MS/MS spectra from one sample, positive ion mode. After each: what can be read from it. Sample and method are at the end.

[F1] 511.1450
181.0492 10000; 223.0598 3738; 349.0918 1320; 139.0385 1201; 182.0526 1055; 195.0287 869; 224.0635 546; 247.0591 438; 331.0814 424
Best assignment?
C23H27O13+; most likely C23H26O13 as [M+H]+. No structure assigned. Retention time: 3.6 min.
Peak assignments: 139.0385 = C7H7O3+; 181.0492 = C9H9O4+; 195.0287 = C9H7O5+; 223.0598 = C11H11O5+; 247.0591 = C13H11O5+; 331.0814 = C17H15O7+; 349.0918 = C17H17O8+
Possible structures for C23H26O13 [M+H]+ (probability): COc1cc(C(=O)C(=Cc2c(O)cc(O)cc2O)OC2OC(CO)C(O)C(O)C2O)cc(OC)c1O: 0.10; something else: 0.90

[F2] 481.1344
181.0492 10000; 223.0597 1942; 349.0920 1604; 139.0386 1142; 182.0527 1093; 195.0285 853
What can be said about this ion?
C22H25O12+; most likely C22H24O12 as [M+H]+. No structure assigned. Retention time: 3.6 min.
Peak assignments: 139.0386 = C7H7O3+; 181.0492 = C9H9O4+; 195.0285 = C9H7O5+; 223.0597 = C11H11O5+; 349.0920 = C17H17O8+

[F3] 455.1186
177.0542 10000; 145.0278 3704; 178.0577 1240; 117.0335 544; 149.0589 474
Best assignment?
The ion is C20H23O12+. Retention time: 3.6 min.
Peak assignments: 117.0335 = C8H5O+; 145.0278 = C9H5O2+; 149.0589 = C9H9O2+; 177.0542 = C10H9O3+

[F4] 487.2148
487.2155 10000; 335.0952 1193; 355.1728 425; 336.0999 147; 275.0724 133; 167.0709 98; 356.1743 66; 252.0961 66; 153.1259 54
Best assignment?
C21H36NaO11+; most likely C21H36O11 as [M+Na]+. No structure assigned. Retention time: 3.9 min.
Peak assignments: 167.0709 = C9H11O3+; 275.0724 = C9H16NaO8+; 355.1728 = C16H28NaO7+; 487.2155 = C21H36NaO11+ precursor

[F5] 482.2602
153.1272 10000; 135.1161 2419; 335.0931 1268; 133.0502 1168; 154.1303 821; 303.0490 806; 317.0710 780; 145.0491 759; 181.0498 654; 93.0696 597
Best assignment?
C21H40NO11+; most likely C21H36O11 as [M+NH4]+. No structure assigned. Retention time: 3.9 min.
Peak assignments: 93.0696 = C7H9+; 133.0502 = C5H9O4+; 135.1161 = C10H15+; 145.0491 = C6H9O4+; 153.1272 = C10H17O+; 181.0498 = C9H9O4+
Possible structures for C21H36O11 [M+NH4]+ (probability): C=CC1(C)CCC(C(C)(C)OC2OC(COC3OCC(O)(CO)C3O)C(O)C(O)C2O)O1: 0.13; CC1(C)C2CCC(O)(COC3OC(COC4OCC(O)(CO)C4O)C(O)C(O)C3O)C1C2: 0.04; CC1(C)OC2(C)CCC1CC2OC1OC(COC2OCC(O)(CO)C2O)C(O)C(O)C1O: 0.04; Linalool oxide D 3-[apiosyl-(1->6)-glucoside], C=CC1(C)CCC(OC2OC(COC3OCC(O)(CO)C3O)C(O)C(O)C2O)C(C)(C)O1: 0.04; something else: 0.75

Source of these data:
Source given for the study: food metagenome
Acquired on: maXis
Material: blueberry
Method: dilution 1x
Extract: ethanol
Treatment: raw
Dataset: GFOP - Food - Plate16 fruit/veg
